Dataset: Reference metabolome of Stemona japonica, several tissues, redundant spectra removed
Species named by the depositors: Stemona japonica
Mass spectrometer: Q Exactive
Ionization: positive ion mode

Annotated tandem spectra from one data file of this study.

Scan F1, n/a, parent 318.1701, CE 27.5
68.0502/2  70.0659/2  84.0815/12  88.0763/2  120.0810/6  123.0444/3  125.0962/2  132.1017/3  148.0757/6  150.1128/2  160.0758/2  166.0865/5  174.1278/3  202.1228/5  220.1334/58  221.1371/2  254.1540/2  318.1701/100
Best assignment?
Ion formula C18H24NO4+; adduct and structure open. (p = 1.00).
Annotated peaks: 318.1701 = C18H24NO4+ precursor; 220.1334 = C13H18NO2+ (loss of C5H6O2); 202.1228 = C13H16NO+; 174.1278 = C12H16N+; 166.0865 = C9H12NO2+; 148.0757 = C9H10NO+; 132.1017 = C6H14NO2+; 125.0962 = C8H13O+; 123.0444 = C7H7O2+; 120.0810 = C8H10N+; 84.0815 = C5H10N+; 70.0659 = C4H8N+

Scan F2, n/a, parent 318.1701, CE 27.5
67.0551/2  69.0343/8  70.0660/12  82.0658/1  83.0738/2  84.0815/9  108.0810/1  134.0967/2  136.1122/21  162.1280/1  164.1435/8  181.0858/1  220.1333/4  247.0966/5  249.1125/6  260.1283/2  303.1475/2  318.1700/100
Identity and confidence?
Ion formula C18H24NO4+; adduct and structure open. (p = 1.00).
Annotated peaks: 318.1700 = C18H24NO4+ precursor; 260.1283 = C15H18NO3+ (loss of C3H6O); 249.1125 = C14H17O4+ (loss of C4H7N); 247.0966 = C14H15O4+ (loss of C4H9N); 220.1333 = C13H18NO2+ (loss of C5H6O2); 181.0858 = C10H13O3+; 164.1435 = C11H18N+; 162.1280 = C11H16N+; 136.1122 = C9H14N+; 134.0967 = C9H12N+; 108.0810 = C7H10N+; 84.0815 = C5H10N+; 82.0658 = C5H8N+; 70.0660 = C4H8N+; 69.0343 = C4H5O+; 67.0551 = C5H7+

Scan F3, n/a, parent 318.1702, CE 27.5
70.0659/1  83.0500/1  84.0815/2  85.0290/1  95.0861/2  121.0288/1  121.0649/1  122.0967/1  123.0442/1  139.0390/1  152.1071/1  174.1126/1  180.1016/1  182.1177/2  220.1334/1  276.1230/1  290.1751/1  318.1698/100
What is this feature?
Ion formula C18H24NO4+; adduct and structure open. (p = 0.99).
Annotated peaks: 318.1698 = C18H24NO4+ precursor; 290.1751 = C17H24NO3+ (loss of CO); 276.1230 = C15H18NO4+ (loss of C3H6); 220.1334 = C13H18NO2+ (loss of C5H6O2); 182.1177 = C10H16NO2+; 180.1016 = C10H14NO2+; 174.1126 = C8H16NO3+; 152.1071 = C9H14NO+; 139.0390 = C7H7O3+; 123.0442 = C7H7O2+; 122.0967 = C8H12N+; 121.0649 = C8H9O+; 121.0288 = C7H5O2+; 95.0861 = C7H11+; 85.0290 = C4H5O2+; 84.0815 = C5H10N+; 83.0500 = C5H7O+; 70.0659 = C4H8N+

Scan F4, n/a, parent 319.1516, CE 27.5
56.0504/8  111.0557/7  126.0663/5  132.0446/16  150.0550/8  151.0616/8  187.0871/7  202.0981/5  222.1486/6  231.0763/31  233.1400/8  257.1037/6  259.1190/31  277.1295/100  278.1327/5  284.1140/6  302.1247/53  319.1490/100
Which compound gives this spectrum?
Not annotated.

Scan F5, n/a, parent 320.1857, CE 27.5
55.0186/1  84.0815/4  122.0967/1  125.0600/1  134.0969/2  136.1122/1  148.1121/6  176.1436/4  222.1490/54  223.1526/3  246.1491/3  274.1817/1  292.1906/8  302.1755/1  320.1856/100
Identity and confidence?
C18H26NO4+; most likely C18H25NO4 as [M+H]+. No structure assigned. Likely class: Stemona alkaloids. (p = 0.97).
Annotated peaks: 320.1856 = C18H26NO4+ precursor; 292.1906 = C17H26NO3+ (loss of CO); 246.1491 = C15H20NO2+ (loss of C3H6O2); 222.1490 = C13H20NO2+ (loss of C5H6O2); 176.1436 = C12H18N+; 148.1121 = C10H14N+; 84.0815 = C5H10N+
Structure candidates for C18H25NO4 [M+H]+, most likely first: 14% CC1=CC2(CCCCN3C(C4CC(C)C(=O)O4)CCC32)OC1=O; 86% none of these

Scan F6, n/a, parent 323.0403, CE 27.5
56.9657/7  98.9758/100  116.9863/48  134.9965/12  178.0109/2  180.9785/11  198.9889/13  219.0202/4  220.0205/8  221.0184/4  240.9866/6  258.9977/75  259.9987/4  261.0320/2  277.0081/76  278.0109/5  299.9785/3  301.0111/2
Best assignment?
No confident match or formula.

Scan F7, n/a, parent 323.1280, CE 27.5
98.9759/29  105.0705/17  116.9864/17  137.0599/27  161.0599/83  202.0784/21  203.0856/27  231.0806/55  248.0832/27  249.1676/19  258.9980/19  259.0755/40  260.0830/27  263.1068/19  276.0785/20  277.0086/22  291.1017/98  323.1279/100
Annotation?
Ion formula C20H19O4+; adduct and structure open. (p = 1.00).
Annotated peaks: 323.1279 = C20H19O4+ precursor; 291.1017 = C19H15O3+ (loss of CH4O); 276.0785 = C18H12O3+•; 263.1068 = C18H15O2+ (loss of C2H4O2); 260.0830 = C18H12O2+•; 259.0755 = C18H11O2+ (loss of C2H8O2); 248.0832 = C17H12O2+•; 231.0806 = C17H11O+ (loss of C3H8O3); 203.0856 = C16H11+; 202.0784 = C16H10+•; 161.0599 = C10H9O2+; 137.0599 = C8H9O2+; 105.0705 = C8H9+

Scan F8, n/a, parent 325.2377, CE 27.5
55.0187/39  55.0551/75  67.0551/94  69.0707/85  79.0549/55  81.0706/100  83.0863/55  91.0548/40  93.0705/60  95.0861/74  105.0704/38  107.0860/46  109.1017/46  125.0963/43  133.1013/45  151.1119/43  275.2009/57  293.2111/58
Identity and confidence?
Ion formula C19H33O4+; adduct and structure open. (p = 1.00).
Annotated peaks: 293.2111 = C18H29O3+ (loss of CH4O); 275.2009 = C18H27O2+ (loss of CH6O2); 151.1119 = C10H15O+; 133.1013 = C10H13+; 125.0963 = C8H13O+; 109.1017 = C8H13+; 107.0860 = C8H11+; 105.0704 = C8H9+; 95.0861 = C7H11+; 93.0705 = C7H9+; 91.0548 = C7H7+; 83.0863 = C6H11+; 81.0706 = C6H9+; 79.0549 = C6H7+; 69.0707 = C5H9+; 67.0551 = C5H7+; 55.0551 = C4H7+; 55.0187 = C3H3O+

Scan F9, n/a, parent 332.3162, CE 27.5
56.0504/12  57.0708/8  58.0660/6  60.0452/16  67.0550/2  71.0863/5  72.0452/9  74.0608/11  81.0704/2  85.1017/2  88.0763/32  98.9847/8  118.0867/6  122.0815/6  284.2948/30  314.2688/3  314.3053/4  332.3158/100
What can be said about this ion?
Ion formula C19H42NO3+; adduct and structure open. Likely class: Organonitrogen compounds. (p = 0.97).
Annotated peaks: 332.3158 = C19H42NO3+ precursor; 314.3053 = C19H40NO2+ (loss of H2O); 284.2948 = C18H38NO+ (loss of CH4O2); 122.0815 = C4H12NO3+; 118.0867 = C5H12NO2+; 88.0763 = C4H10NO+; 85.1017 = C6H13+; 81.0704 = C6H9+; 74.0608 = C3H8NO+; 72.0452 = C3H6NO+; 71.0863 = C5H11+; 67.0550 = C5H7+; 60.0452 = C2H6NO+; 58.0660 = C3H8N+; 57.0708 = C4H9+; 56.0504 = C3H6N+
Structure candidates for C19H42NO3 [M]+, most likely first: 14% CCCCCCCCCCCCCCC[N+](O)(CCO)CCO (in silico); 86% none of these

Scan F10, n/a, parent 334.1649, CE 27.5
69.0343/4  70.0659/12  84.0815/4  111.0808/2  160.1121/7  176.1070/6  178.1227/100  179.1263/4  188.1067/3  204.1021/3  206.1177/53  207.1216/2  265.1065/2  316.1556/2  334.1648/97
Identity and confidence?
C18H24NO5+; most likely C18H23NO5 as [M+H]+. No structure assigned. (p = 0.89).
Annotated peaks: 334.1648 = C18H24NO5+ precursor; 206.1177 = C12H16NO2+; 178.1227 = C11H16NO+; 176.1070 = C11H14NO+; 160.1121 = C11H14N+; 84.0815 = C5H10N+; 70.0659 = C4H8N+
Structure candidates for C18H23NO5 [M+H]+, most likely first: 15% COC1=C(C)C(=O)OC1=C1OC2CCCN3C(=O)CCC3C2C1C; 3% COC1=C(C)C(=O)OC12C(=O)C(C)=C1C(O)CCCN3CCCC132 (in silico); 82% none of these

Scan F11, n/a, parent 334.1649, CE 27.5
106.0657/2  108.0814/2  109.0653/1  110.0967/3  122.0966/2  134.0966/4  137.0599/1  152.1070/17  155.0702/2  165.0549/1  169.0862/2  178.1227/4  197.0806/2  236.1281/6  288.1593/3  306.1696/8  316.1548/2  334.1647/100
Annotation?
C18H24NO5+; most likely C18H23NO5 as [M+H]+. No structure assigned. (p = 0.97).
Annotated peaks: 334.1647 = C18H24NO5+ precursor; 316.1548 = C18H22NO4+ (loss of H2O); 306.1696 = C17H24NO4+ (loss of CO); 288.1593 = C17H22NO3+ (loss of CH2O2); 236.1281 = C13H18NO3+ (loss of C5H6O2); 197.0806 = C10H13O4+; 178.1227 = C11H16NO+; 169.0862 = C9H13O3+; 165.0549 = C9H9O3+; 155.0702 = C8H11O3+; 152.1070 = C9H14NO+; 137.0599 = C8H9O2+; 134.0966 = C9H12N+; 122.0966 = C8H12N+; 110.0967 = C7H12N+; 109.0653 = C7H9O+; 108.0814 = C7H10N+; 106.0657 = C7H8N+
Structure candidates for C18H23NO5 [M+H]+, most likely first: 10% COC1=C(C)C(=O)OC1=C1OC2CCCN3C(=O)CCC3C2C1C; 90% none of these

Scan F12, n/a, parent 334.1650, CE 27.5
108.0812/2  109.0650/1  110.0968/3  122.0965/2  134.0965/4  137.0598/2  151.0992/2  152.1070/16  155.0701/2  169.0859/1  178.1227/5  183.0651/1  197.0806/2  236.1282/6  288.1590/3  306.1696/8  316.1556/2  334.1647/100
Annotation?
C18H24NO5+; most likely C18H23NO5 as [M+H]+. No structure assigned. (p = 0.97).
Annotated peaks: 334.1647 = C18H24NO5+ precursor; 316.1556 = C18H22NO4+ (loss of H2O); 306.1696 = C17H24NO4+ (loss of CO); 288.1590 = C17H22NO3+ (loss of CH2O2); 236.1282 = C13H18NO3+ (loss of C5H6O2); 197.0806 = C10H13O4+; 183.0651 = C9H11O4+; 178.1227 = C11H16NO+; 169.0859 = C9H13O3+; 155.0701 = C8H11O3+; 152.1070 = C9H14NO+; 151.0992 = C9H13NO+•; 137.0598 = C8H9O2+; 134.0965 = C9H12N+; 122.0965 = C8H12N+; 110.0968 = C7H12N+; 109.0650 = C7H9O+; 108.0812 = C7H10N+
Structure candidates for C18H23NO5 [M+H]+, most likely first: 10% COC1=C(C)C(=O)OC1=C1OC2CCCN3C(=O)CCC3C2C1C; 90% none of these
